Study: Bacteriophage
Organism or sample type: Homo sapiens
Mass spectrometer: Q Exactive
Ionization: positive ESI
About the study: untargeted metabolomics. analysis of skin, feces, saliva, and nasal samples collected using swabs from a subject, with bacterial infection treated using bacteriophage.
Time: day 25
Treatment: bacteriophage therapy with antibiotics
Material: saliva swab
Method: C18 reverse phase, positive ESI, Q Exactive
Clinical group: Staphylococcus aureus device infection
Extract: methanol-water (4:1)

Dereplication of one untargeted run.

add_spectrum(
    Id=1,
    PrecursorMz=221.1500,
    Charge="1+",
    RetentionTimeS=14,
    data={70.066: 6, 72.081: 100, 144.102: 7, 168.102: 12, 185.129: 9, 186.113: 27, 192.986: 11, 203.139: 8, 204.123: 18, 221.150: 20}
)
Ion C9H21N2O4+, likely [M+H]+ of C9H20N2O4; structure open. Likely class: Organooxygen compounds.
Ranked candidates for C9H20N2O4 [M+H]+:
  NCCCCNCC(=O)C(O)C(O)CO (in silico), p=0.18
  2-(4-aminobutylamino)oxane-3,4,5-triol, NCCCCNC1OCC(O)C(O)C1O, p=0.07
  none of these, p=0.75
Peak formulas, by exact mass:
  m/z 70.066 C4H8N+
  m/z 72.081 C4H10N+
  m/z 144.102 C7H14NO2+
  m/z 168.102 C9H14NO2+
  m/z 185.129 C9H17N2O2+
  m/z 186.113 C9H16NO3+
  m/z 203.139 C9H19N2O3+
  m/z 204.123 C9H18NO4+
  m/z 221.150 precursor

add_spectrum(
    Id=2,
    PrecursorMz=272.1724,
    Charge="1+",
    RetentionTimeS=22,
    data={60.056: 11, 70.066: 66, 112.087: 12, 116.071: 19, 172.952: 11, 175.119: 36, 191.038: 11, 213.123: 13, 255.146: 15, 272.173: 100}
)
Ion C11H22N5O3+, likely [M+H]+ of C11H21N5O3; structure open.
Peak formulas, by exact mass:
  m/z 70.066 C4H8N+
  m/z 112.087 C5H10N3+
  m/z 116.071 C5H10NO2+
  m/z 175.119 C6H15N4O2+
  m/z 213.123 C10H17N2O3+
  m/z 255.146 C11H19N4O3+
  m/z 272.173 precursor

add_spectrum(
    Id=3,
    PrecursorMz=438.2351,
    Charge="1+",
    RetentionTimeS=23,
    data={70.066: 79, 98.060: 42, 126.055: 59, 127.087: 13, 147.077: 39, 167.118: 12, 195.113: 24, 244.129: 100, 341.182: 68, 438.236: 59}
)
Ion C20H32N5O6+, likely [M+H]+ of C20H31N5O6; structure open.
Ranked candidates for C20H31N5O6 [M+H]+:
  NC(=O)CCC(NC(=O)C1CCCN1C(=O)C1CCCN1C(=O)C1CCCN1)C(=O)O (in silico), p=0.22
  none of these, p=0.78
Peak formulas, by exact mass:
  m/z 70.066 C4H8N+
  m/z 98.060 C5H8NO+
  m/z 126.055 C6H8NO2+
  m/z 127.087 C6H11N2O+
  m/z 147.077 C5H11N2O3+
  m/z 167.118 C9H15N2O+
  m/z 195.113 C10H15N2O2+
  m/z 244.129 C10H18N3O4+
  m/z 341.182 C15H25N4O5+
  m/z 438.236 precursor

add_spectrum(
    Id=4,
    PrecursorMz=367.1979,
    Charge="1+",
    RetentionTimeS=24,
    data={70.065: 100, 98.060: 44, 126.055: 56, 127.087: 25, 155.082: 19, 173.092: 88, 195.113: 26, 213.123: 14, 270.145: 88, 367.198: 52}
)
Ion C17H27N4O5+, likely [M+H]+ of C17H26N4O5; structure open.
Ranked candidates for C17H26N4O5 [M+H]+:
  O=C(O)CNC(=O)C1CCCN1C(=O)C1CCCN1C(=O)C1CCCN1 (in silico), p=0.09
  O=C(O)C1CCCN1C(=O)CNC(=O)C1CCCN1C(=O)C1CCCN1 (in silico), p=0.07
  none of these, p=0.84
Peak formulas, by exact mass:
  m/z 70.065 C4H8N+
  m/z 98.060 C5H8NO+
  m/z 126.055 C6H8NO2+
  m/z 127.087 C6H11N2O+
  m/z 155.082 C7H11N2O2+
  m/z 173.092 C7H13N2O3+
  m/z 195.113 C10H15N2O2+
  m/z 213.123 C10H17N2O3+
  m/z 270.145 C12H20N3O4+
  m/z 367.198 precursor

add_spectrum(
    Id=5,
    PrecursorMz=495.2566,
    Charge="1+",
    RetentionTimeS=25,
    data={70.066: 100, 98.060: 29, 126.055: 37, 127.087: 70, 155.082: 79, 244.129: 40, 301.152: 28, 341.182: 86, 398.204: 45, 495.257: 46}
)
Ion C22H35N6O7+, likely [M+H]+ of C22H34N6O7; structure open.
Ranked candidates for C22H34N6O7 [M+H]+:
  NCC(=O)N1CCCC1C(=O)N1CCCC1C(=O)N1CCCC1C(=O)NC(CCC(N)=O)C(=O)O (in silico), p=0.23
  none of these, p=0.77
Peak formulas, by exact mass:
  m/z 70.066 C4H8N+
  m/z 98.060 C5H8NO+
  m/z 126.055 C6H8NO2+
  m/z 127.087 C6H11N2O+
  m/z 155.082 C7H11N2O2+
  m/z 244.129 C10H18N3O4+
  m/z 301.152 C12H21N4O5+
  m/z 341.182 C15H25N4O5+
  m/z 398.204 C17H28N5O6+
  m/z 495.257 precursor

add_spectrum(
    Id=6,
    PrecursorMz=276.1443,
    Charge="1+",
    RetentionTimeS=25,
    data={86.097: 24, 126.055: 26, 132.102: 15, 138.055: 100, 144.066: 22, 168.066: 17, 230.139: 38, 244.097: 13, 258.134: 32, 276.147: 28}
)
Ion formula C12H22NO6+; adduct and structure open.
Ranked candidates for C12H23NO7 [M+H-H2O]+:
  CC(C)CC(NC(C=O)C(O)C(O)C(O)CO)C(=O)O, p=0.25
  CC(C)CC(NCC(=O)C(O)C(O)C(O)CO)C(=O)O, p=0.06
  none of these, p=0.69
Peak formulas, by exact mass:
  m/z 86.097 C5H12N+
  m/z 126.055 C6H8NO2+
  m/z 132.102 C6H14NO2+
  m/z 138.055 C7H8NO2+
  m/z 144.066 C6H10NO3+
  m/z 230.139 C11H20NO4+
  m/z 258.134 C12H20NO5+
  m/z 276.147 precursor

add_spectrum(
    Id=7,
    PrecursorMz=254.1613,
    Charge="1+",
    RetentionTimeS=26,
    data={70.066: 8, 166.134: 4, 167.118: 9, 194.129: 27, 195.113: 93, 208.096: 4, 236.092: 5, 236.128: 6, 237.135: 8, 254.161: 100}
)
Ion formula C11H20N5O2+; adduct and structure open.
Peak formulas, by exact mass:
  m/z 70.066 C4H8N+
  m/z 166.134 C9H16N3+
  m/z 167.118 C9H15N2O+
  m/z 194.129 C10H16N3O+
  m/z 195.113 C10H15N2O2+
  m/z 237.135 C11H17N4O2+
  m/z 254.161 precursor

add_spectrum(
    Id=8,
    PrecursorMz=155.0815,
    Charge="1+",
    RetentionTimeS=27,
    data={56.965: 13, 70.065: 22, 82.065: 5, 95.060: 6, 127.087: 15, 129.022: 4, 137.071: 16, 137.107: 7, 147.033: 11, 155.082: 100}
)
Ion formula C7H11N2O2+; adduct and structure open.
Ranked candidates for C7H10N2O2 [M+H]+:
  Cyclo-prolylglycine, O=C1NCC(=O)N2CCCC12, p=0.26
  3-propan-2-ylidenepiperazine-2,5-dione, CC(C)=C1NC(=O)CNC1=O, p=0.08
  3-prop-2-enylpiperazine-2,5-dione, C=CCC1NC(=O)CNC1=O, p=0.04
  none of these, p=0.62
Peak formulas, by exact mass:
  m/z 70.065 C4H8N+
  m/z 82.065 C5H8N+
  m/z 95.060 C5H7N2+
  m/z 127.087 C6H11N2O+
  m/z 137.071 C7H9N2O+
  m/z 155.082 precursor

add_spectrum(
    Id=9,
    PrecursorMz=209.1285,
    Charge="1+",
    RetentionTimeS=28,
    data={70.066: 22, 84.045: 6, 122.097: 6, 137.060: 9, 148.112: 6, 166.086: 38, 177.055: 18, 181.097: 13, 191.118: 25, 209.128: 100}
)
Ion formula C11H17N2O2+; adduct and structure open.
Peak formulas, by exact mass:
  m/z 70.066 C4H8N+
  m/z 84.045 C4H6NO+
  m/z 122.097 C8H12N+
  m/z 137.060 C8H9O2+
  m/z 148.112 C10H14N+
  m/z 166.086 C9H12NO2+
  m/z 181.097 C9H13N2O2+
  m/z 191.118 C11H15N2O+
  m/z 209.128 precursor

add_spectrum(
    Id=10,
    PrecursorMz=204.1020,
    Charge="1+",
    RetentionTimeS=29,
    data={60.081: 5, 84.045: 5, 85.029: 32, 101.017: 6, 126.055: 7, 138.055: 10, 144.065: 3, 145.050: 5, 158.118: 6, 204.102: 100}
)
Ion formula C12H14NO2+; adduct and structure open.
Peak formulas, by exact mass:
  m/z 84.045 C4H6NO+
  m/z 85.029 C4H5O2+
  m/z 126.055 C6H8NO2+
  m/z 138.055 C7H8NO2+
  m/z 204.102 precursor

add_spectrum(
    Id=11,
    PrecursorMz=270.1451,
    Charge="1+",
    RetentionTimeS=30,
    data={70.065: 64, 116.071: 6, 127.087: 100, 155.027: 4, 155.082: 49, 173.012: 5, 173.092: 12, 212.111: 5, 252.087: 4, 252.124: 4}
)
Ion formula C12H20N3O4+; adduct and structure open.
Peak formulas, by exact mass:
  m/z 70.065 C4H8N+
  m/z 116.071 C5H10NO2+
  m/z 127.087 C6H11N2O+
  m/z 155.082 C7H11N2O2+
  m/z 173.092 C7H13N2O3+

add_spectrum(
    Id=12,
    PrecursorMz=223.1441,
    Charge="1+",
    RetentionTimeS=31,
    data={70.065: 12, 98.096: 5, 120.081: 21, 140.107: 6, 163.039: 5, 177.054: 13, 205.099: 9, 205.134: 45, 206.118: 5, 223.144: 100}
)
Ion formula C12H19N2O2+; adduct and structure open.
Peak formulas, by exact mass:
  m/z 70.065 C4H8N+
  m/z 98.096 C6H12N+
  m/z 120.081 C8H10N+
  m/z 140.107 C8H14NO+
  m/z 205.134 C12H17N2O+
  m/z 206.118 C12H16NO2+
  m/z 223.144 precursor

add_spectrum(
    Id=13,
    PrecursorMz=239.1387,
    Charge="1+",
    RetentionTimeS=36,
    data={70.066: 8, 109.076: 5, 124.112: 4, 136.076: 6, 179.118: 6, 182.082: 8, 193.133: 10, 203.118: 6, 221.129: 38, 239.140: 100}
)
Best ion formula, uncertain: C12H19N2O3+.
Peak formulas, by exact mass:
  m/z 70.066 C4H8N+
  m/z 109.076 C6H9N2+
  m/z 124.112 C8H14N+
  m/z 136.076 C8H10NO+
  m/z 179.118 C10H15N2O+
  m/z 182.082 C9H12NO3+
  m/z 193.133 C11H17N2O+
  m/z 203.118 C12H15N2O+
  m/z 221.129 C12H17N2O2+
  m/z 239.140 precursor

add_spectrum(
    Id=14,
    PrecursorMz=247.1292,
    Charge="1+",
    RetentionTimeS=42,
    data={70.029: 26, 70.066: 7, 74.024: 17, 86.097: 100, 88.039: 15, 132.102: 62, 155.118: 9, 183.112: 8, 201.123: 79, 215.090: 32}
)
Ion C10H19N2O5+, likely [M+H]+ of C10H18N2O5; structure open.
Ranked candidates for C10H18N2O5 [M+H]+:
  beta-Aspartylleucine, CC(C)CC(NC(=O)CC(N)C(=O)O)C(=O)O, p=0.43
  Asp-Ile, CCC(C)C(NC(=O)C(N)CC(=O)O)C(=O)O, p=0.03
  none of these, p=0.54
Peak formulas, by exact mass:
  m/z 70.029 C3H4NO+
  m/z 70.066 C4H8N+
  m/z 74.024 C2H4NO2+
  m/z 86.097 C5H12N+
  m/z 88.039 C3H6NO2+
  m/z 132.102 C6H14NO2+
  m/z 155.118 C8H15N2O+
  m/z 183.112 C9H15N2O2+
  m/z 201.123 C9H17N2O3+

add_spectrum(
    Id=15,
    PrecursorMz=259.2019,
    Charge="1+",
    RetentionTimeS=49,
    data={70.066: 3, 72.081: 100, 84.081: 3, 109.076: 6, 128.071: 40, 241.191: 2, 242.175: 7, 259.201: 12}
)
Ion C13H27N2O3+, likely [M+H]+ of C13H26N2O3; structure open.
Peak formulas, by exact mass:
  m/z 72.081 C4H10N+
  m/z 109.076 C6H9N2+
  m/z 128.071 C6H10NO2+
  m/z 242.175 C13H24NO3+
  m/z 259.201 precursor

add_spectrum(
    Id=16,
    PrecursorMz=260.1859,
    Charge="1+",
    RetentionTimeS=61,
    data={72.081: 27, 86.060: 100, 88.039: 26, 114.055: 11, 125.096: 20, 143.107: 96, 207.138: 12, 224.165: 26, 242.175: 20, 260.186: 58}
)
Ion formula C13H26NO4+; adduct and structure open.
Peak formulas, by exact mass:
  m/z 72.081 C4H10N+
  m/z 86.060 C4H8NO+
  m/z 88.039 C3H6NO2+
  m/z 114.055 C5H8NO2+
  m/z 125.096 C8H13O+
  m/z 143.107 C8H15O2+
  m/z 207.138 C13H19O2+
  m/z 224.165 C13H22NO2+
  m/z 242.175 C13H24NO3+
  m/z 260.186 precursor

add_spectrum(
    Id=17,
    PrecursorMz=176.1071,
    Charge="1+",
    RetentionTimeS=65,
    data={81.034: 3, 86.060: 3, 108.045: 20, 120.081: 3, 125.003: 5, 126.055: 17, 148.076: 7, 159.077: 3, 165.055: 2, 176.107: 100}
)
Ion formula C11H14NO+; adduct and structure open.
Peak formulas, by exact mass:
  m/z 81.034 C5H5O+
  m/z 86.060 C4H8NO+
  m/z 108.045 C6H6NO+
  m/z 120.081 C8H10N+
  m/z 148.076 C9H10NO+
  m/z 176.107 precursor

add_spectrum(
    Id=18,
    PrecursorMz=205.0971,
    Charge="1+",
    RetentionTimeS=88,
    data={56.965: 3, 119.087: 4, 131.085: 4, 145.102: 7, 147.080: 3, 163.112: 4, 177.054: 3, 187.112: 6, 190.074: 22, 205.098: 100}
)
Ion formula C11H13N2O2+; adduct and structure open.
Peak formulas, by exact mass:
  m/z 119.087 C9H11+
  m/z 131.085 C10H11+
  m/z 147.080 C10H11O+
  m/z 190.074 C10H10N2O2+•
  m/z 205.098 precursor

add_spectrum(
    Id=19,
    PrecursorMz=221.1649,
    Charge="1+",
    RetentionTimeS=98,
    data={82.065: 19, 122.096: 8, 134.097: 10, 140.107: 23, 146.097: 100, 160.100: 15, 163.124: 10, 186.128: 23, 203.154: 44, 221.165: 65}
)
Ion C13H21N2O+, likely [M+H]+ of C13H20N2O; structure open.
Peak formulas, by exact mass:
  m/z 82.065 C5H8N+
  m/z 122.096 C8H12N+
  m/z 134.097 C9H12N+
  m/z 140.107 C8H14NO+
  m/z 146.097 C10H12N+
  m/z 160.100 C10H12N2+•
  m/z 163.124 C10H15N2+
  m/z 186.128 C13H16N+
  m/z 203.154 C13H19N2+
  m/z 221.165 precursor

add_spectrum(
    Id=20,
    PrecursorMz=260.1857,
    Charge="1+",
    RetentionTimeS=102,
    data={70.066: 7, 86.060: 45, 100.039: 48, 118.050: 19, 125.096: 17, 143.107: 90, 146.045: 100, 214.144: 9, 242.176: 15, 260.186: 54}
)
Ion formula C13H26NO4+; adduct and structure open.
Peak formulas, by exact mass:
  m/z 70.066 C4H8N+
  m/z 86.060 C4H8NO+
  m/z 100.039 C4H6NO2+
  m/z 118.050 C4H8NO3+
  m/z 125.096 C8H13O+
  m/z 143.107 C8H15O2+
  m/z 146.045 C5H8NO4+
  m/z 214.144 C11H20NO3+
  m/z 242.176 C13H24NO3+
  m/z 260.186 precursor

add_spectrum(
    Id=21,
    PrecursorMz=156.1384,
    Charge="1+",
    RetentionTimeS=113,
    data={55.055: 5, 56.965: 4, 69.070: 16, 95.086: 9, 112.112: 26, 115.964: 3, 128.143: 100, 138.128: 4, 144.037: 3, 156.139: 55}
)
Ion C9H18NO+, likely [M+H]+ of C9H17NO; structure open.
Peak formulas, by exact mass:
  m/z 55.055 C4H7+
  m/z 69.070 C5H9+
  m/z 95.086 C7H11+
  m/z 112.112 C7H14N+
  m/z 128.143 C8H18N+
  m/z 156.139 precursor

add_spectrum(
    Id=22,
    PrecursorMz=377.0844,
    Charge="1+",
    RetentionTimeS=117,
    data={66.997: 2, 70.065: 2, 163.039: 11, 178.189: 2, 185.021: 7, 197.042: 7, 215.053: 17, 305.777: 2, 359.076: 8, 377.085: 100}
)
Neutral formula C16H18O9 ([M+Na]+); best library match Chlorogenic Acid, SMILES O=C(C=Cc1ccc(O)c(O)c1)OC1CC(O)(C(=O)O)CC(O)C1O. No standard was run, so an isomer is possible.
Peak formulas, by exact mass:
  m/z 163.039 C9H7O3+ caffeoyl acylium
  m/z 185.021 C9H6NaO3+
  m/z 197.042 C7H10NaO5+
  m/z 215.053 C7H12NaO6+
  m/z 377.085 precursor

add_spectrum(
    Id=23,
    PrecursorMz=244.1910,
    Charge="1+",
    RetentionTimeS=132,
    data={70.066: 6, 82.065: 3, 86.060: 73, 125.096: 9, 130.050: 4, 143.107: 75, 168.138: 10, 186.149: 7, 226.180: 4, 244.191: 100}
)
Ion C13H26NO3+, likely [M+H]+ of C13H25NO3; structure open.
Peak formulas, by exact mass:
  m/z 70.066 C4H8N+
  m/z 82.065 C5H8N+
  m/z 86.060 C4H8NO+
  m/z 125.096 C8H13O+
  m/z 130.050 C5H8NO3+
  m/z 143.107 C8H15O2+
  m/z 168.138 C10H18NO+
  m/z 186.149 C10H20NO2+
  m/z 226.180 C13H24NO2+
  m/z 244.191 precursor

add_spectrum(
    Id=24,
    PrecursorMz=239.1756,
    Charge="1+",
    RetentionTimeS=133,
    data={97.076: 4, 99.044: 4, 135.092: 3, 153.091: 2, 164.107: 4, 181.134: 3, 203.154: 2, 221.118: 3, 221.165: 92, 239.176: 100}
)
Ion formula C13H23N2O2+; adduct and structure open.
Peak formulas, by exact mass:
  m/z 97.076 C5H9N2+
  m/z 164.107 C10H14NO+
  m/z 221.165 C13H21N2O+
  m/z 239.176 precursor

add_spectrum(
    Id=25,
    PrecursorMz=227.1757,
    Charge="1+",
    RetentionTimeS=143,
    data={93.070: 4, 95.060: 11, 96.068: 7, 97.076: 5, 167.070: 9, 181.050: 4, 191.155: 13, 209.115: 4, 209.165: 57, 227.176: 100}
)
Ion formula C12H23N2O2+; adduct and structure open.
Peak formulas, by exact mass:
  m/z 93.070 C7H9+
  m/z 95.060 C5H7N2+
  m/z 97.076 C5H9N2+
  m/z 191.155 C12H19N2+
  m/z 209.165 C12H21N2O+
  m/z 227.176 precursor

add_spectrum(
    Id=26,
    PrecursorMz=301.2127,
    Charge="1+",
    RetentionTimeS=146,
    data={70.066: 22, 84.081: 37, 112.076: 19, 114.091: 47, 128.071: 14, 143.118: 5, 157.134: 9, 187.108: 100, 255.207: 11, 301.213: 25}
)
Ion formula C15H29N2O4+; adduct and structure open. Likely class: Carboxylic acids and derivatives.
Peak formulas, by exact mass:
  m/z 70.066 C4H8N+
  m/z 84.081 C5H10N+
  m/z 112.076 C6H10NO+
  m/z 114.091 C6H12NO+
  m/z 128.071 C6H10NO2+
  m/z 143.118 C7H15N2O+
  m/z 157.134 C8H17N2O+
  m/z 187.108 C8H15N2O3+
  m/z 255.207 C14H27N2O2+
  m/z 301.213 precursor

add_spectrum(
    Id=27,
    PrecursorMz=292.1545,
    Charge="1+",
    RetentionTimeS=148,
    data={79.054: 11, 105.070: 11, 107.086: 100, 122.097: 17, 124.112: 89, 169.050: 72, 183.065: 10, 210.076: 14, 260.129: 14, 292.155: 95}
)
Ion C16H22NO4+, likely [M+H]+ of C16H21NO4; structure open.
Peak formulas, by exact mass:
  m/z 79.054 C6H7+
  m/z 105.070 C8H9+
  m/z 107.086 C8H11+
  m/z 122.097 C8H12N+
  m/z 124.112 C8H14N+
  m/z 169.050 C8H9O4+
  m/z 183.065 C9H11O4+
  m/z 210.076 C10H12NO4+
  m/z 260.129 C15H18NO3+
  m/z 292.155 precursor

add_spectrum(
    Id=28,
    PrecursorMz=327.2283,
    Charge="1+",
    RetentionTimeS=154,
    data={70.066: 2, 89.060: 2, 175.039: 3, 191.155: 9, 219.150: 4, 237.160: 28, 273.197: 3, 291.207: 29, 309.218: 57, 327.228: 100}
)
Best ion formula, uncertain: C17H31N2O4+.
Peak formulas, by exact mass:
  m/z 175.039 C10H7O3+
  m/z 191.155 C12H19N2+
  m/z 237.160 C13H21N2O2+
  m/z 273.197 C17H25N2O+
  m/z 291.207 C17H27N2O2+
  m/z 309.218 C17H29N2O3+
  m/z 327.228 precursor

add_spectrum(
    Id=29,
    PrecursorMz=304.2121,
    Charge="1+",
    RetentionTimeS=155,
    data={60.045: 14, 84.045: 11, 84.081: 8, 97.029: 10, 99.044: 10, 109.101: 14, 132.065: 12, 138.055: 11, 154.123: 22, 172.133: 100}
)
Ion formula C15H30NO5+; adduct and structure open.
Peak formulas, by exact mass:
  m/z 60.045 C2H6NO+
  m/z 84.045 C4H6NO+
  m/z 84.081 C5H10N+
  m/z 97.029 C5H5O2+
  m/z 99.044 C5H7O2+
  m/z 109.101 C8H13+
  m/z 132.065 C5H10NO3+
  m/z 138.055 C7H8NO2+
  m/z 154.123 C9H16NO+
  m/z 172.133 C9H18NO2+

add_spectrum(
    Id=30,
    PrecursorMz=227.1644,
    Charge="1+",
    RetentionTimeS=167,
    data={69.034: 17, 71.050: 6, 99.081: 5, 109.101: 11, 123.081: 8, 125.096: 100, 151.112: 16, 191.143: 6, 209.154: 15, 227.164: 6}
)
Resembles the [M+H-H2O]+ spectrum of 10-Hydroxydecanoic acid (O=C(O)CCCCCCCCCO, m/z 171.1380); the precursor differs by +C3H4O. That gives C13H23O3+. The scaffold is a hypothesis.
Peak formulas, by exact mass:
  m/z 69.034 C4H5O+
  m/z 71.050 C4H7O+
  m/z 99.081 C6H11O+
  m/z 109.101 C8H13+
  m/z 123.081 C8H11O+
  m/z 125.096 C8H13O+
  m/z 151.112 C10H15O+
  m/z 191.143 C13H19O+
  m/z 209.154 C13H21O2+
  m/z 227.164 precursor

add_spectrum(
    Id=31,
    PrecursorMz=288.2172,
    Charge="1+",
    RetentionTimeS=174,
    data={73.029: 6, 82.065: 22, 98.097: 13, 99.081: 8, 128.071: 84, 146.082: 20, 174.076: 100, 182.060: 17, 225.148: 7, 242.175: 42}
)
Ion formula C15H30NO4+; adduct and structure open.
Peak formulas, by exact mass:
  m/z 73.029 C3H5O2+
  m/z 82.065 C5H8N+
  m/z 98.097 C6H12N+
  m/z 99.081 C6H11O+
  m/z 128.071 C6H10NO2+
  m/z 146.082 C6H12NO3+
  m/z 174.076 C7H12NO4+
  m/z 225.148 C13H21O3+
  m/z 242.175 C13H24NO3+

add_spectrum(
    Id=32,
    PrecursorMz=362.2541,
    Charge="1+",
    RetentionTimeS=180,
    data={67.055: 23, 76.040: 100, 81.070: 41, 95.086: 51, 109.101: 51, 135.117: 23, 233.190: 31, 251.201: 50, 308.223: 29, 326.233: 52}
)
Ion C18H36NO6+, likely [M+H]+ of C18H35NO6; structure open. Likely class: Carboxylic acids and derivatives.
Ranked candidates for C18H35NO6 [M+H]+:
  O=C(O)CNC(=O)CCCCCCCC(O)C(O)CCCCCCO (in silico), p=0.16
  none of these, p=0.84
Peak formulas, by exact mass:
  m/z 67.055 C5H7+
  m/z 76.040 C2H6NO2+
  m/z 81.070 C6H9+
  m/z 95.086 C7H11+
  m/z 109.101 C8H13+
  m/z 135.117 C10H15+
  m/z 233.190 C16H25O+
  m/z 251.201 C16H27O2+
  m/z 308.223 C18H30NO3+
  m/z 326.233 C18H32NO4+

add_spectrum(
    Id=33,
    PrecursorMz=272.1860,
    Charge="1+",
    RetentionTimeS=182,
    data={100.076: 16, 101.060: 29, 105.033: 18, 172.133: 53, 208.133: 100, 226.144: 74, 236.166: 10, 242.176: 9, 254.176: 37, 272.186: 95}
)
Ion C14H26NO4+, likely [M+H]+ of C14H25NO4; structure open.
Peak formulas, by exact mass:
  m/z 100.076 C5H10NO+
  m/z 101.060 C5H9O2+
  m/z 105.033 C7H5O+
  m/z 172.133 C9H18NO2+
  m/z 208.133 C12H18NO2+
  m/z 226.144 C12H20NO3+
  m/z 236.166 C14H22NO2+
  m/z 242.176 C13H24NO3+
  m/z 254.176 C14H24NO3+
  m/z 272.186 precursor

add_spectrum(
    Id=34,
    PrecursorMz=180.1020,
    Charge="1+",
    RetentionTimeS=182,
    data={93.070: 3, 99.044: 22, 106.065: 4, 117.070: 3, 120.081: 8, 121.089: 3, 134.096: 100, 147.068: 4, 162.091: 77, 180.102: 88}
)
Ion C10H14NO2+, likely [M+H]+ of C10H13NO2; structure open.
Peak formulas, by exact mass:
  m/z 99.044 C5H7O2+
  m/z 106.065 C7H8N+
  m/z 120.081 C8H10N+
  m/z 134.096 C9H12N+
  m/z 162.091 C10H12NO+
  m/z 180.102 precursor

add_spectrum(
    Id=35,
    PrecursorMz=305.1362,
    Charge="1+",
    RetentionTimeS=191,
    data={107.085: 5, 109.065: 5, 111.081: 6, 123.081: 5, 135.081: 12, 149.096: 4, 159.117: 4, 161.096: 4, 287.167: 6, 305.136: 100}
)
Ion C15H22NaO5+, likely [M+Na]+ of C15H22O5; structure open.
Ranked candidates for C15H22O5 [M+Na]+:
  artemisinin, CC1CCC2C(C)C(=O)OC3OC4(C)CCC1C32OO4, p=0.08
  Scirpentriol, CC1=CC2OC3C(O)C(O)C(C)(C2(CO)CC1)C31CO1, p=0.03
  CC(C=CC1(O)C2(C)COC1(C)CC(O)C2)=CC(=O)O, p=0.03
  none of these, p=0.86
Peak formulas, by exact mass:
  m/z 107.085 C8H11+
  m/z 109.065 C7H9O+
  m/z 111.081 C7H11O+
  m/z 123.081 C8H11O+
  m/z 135.081 C9H11O+
  m/z 149.096 C10H13O+
  m/z 159.117 C12H15+
  m/z 161.096 C11H13O+
  m/z 305.136 precursor

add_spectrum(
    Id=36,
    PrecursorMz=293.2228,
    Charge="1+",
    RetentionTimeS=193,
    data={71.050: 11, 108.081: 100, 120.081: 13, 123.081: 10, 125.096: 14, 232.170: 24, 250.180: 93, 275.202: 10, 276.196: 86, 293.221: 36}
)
Precursor ion composition C17H29N2O2+; no structure assigned.
Peak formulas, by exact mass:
  m/z 71.050 C4H7O+
  m/z 108.081 C7H10N+
  m/z 120.081 C8H10N+
  m/z 123.081 C8H11O+
  m/z 125.096 C8H13O+
  m/z 232.170 C15H22NO+
  m/z 250.180 C15H24NO2+
  m/z 276.196 C17H26NO2+
  m/z 293.221 precursor

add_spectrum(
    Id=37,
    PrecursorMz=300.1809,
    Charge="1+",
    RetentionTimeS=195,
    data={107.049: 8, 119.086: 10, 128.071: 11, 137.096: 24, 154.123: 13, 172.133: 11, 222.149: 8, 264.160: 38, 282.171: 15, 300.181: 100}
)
Ion formula C15H26NO5+; adduct and structure open.
Peak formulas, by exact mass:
  m/z 107.049 C7H7O+
  m/z 119.086 C9H11+
  m/z 128.071 C6H10NO2+
  m/z 137.096 C9H13O+
  m/z 154.123 C9H16NO+
  m/z 172.133 C9H18NO2+
  m/z 222.149 C13H20NO2+
  m/z 264.160 C15H22NO3+
  m/z 282.171 C15H24NO4+
  m/z 300.181 precursor

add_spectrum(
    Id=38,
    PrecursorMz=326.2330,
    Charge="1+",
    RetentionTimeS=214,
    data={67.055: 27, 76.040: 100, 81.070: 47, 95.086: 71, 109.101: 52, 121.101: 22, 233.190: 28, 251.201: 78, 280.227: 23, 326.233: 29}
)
Ion formula C18H32NO4+; adduct and structure open. Likely class: Carboxylic acids and derivatives.
Peak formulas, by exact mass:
  m/z 67.055 C5H7+
  m/z 76.040 C2H6NO2+
  m/z 81.070 C6H9+
  m/z 95.086 C7H11+
  m/z 109.101 C8H13+
  m/z 121.101 C9H13+
  m/z 233.190 C16H25O+
  m/z 251.201 C16H27O2+
  m/z 280.227 C17H30NO2+
  m/z 326.233 precursor
